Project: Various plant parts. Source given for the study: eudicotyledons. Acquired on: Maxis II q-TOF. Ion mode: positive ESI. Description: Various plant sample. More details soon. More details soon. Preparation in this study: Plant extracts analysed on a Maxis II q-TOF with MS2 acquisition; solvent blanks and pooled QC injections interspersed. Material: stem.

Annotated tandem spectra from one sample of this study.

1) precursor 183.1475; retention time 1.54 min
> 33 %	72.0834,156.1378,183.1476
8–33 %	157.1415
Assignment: C10H19N2O+; most likely C10H18N2O as [M+H]+. No structure assigned.
Structure candidates, most likely first: N-(1-cyano-2-methylpropyl)-3-methylbutanamide, CC(C)CC(=O)NC(C#N)C(C)C as [M+H]+ 0.08; Valrocemide, CCCC(CCC)C(=O)NCC(N)=O as [M+H-H2O]+ 0.04; N-(1-cyano-2-methylpropyl)-2,2-dimethylpropanamide, CC(C)C(C#N)NC(=O)C(C)(C)C as [M+H]+ 0.04; something else 0.84
Peak formulas, by exact mass: m/z 156.1378 C9H18NO+ loss of HCN; m/z 183.1476 C10H19N2O+ precursor

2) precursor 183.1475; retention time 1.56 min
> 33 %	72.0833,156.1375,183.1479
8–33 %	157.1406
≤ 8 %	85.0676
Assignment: C10H19N2O+; most likely C10H18N2O as [M+H]+. No structure assigned.
Structure candidates, most likely first: N-(1-cyano-2-methylpropyl)-3-methylbutanamide, CC(C)CC(=O)NC(C#N)C(C)C as [M+H]+ 0.08; Valrocemide, CCCC(CCC)C(=O)NCC(N)=O as [M+H-H2O]+ 0.04; N-(1-cyano-2-methylpropyl)-2,2-dimethylpropanamide, CC(C)C(C#N)NC(=O)C(C)(C)C as [M+H]+ 0.04; something else 0.84
Peak formulas, by exact mass: m/z 156.1375 C9H18NO+ loss of HCN; m/z 183.1479 C10H19N2O+ precursor

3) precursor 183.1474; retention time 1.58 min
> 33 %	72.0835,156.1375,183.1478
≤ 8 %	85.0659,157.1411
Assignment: C10H19N2O+; most likely C10H18N2O as [M+H]+. No structure assigned.
Structure candidates, most likely first: N-(1-cyano-2-methylpropyl)-3-methylbutanamide, CC(C)CC(=O)NC(C#N)C(C)C as [M+H]+ 0.08; Valrocemide, CCCC(CCC)C(=O)NCC(N)=O as [M+H-H2O]+ 0.04; N-(1-cyano-2-methylpropyl)-2,2-dimethylpropanamide, CC(C)C(C#N)NC(=O)C(C)(C)C as [M+H]+ 0.04; something else 0.84
Peak formulas, by exact mass: m/z 85.0659 C5H9O+ loss of C5H10N2; m/z 156.1375 C9H18NO+ loss of HCN; m/z 183.1478 C10H19N2O+ precursor

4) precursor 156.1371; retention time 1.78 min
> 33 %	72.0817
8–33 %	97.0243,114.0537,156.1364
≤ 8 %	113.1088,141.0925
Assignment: Composition C9H18NO+; not identified further. May be an in-source fragment.
Peak formulas, by exact mass: m/z 72.0817 C4H10N+ loss of C5H8O; m/z 156.1364 C9H18NO+ precursor

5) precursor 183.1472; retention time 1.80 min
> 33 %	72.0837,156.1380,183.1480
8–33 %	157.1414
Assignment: C10H19N2O+; most likely C10H18N2O as [M+H]+. No structure assigned.
Structure candidates, most likely first: N-(1-cyano-2-methylpropyl)-3-methylbutanamide, CC(C)CC(=O)NC(C#N)C(C)C as [M+H]+ 0.08; Valrocemide, CCCC(CCC)C(=O)NCC(N)=O as [M+H-H2O]+ 0.04; N-(1-cyano-2-methylpropyl)-2,2-dimethylpropanamide, CC(C)C(C#N)NC(=O)C(C)(C)C as [M+H]+ 0.04; something else 0.84
Peak formulas, by exact mass: m/z 156.1380 C9H18NO+ loss of HCN; m/z 183.1480 C10H19N2O+ precursor
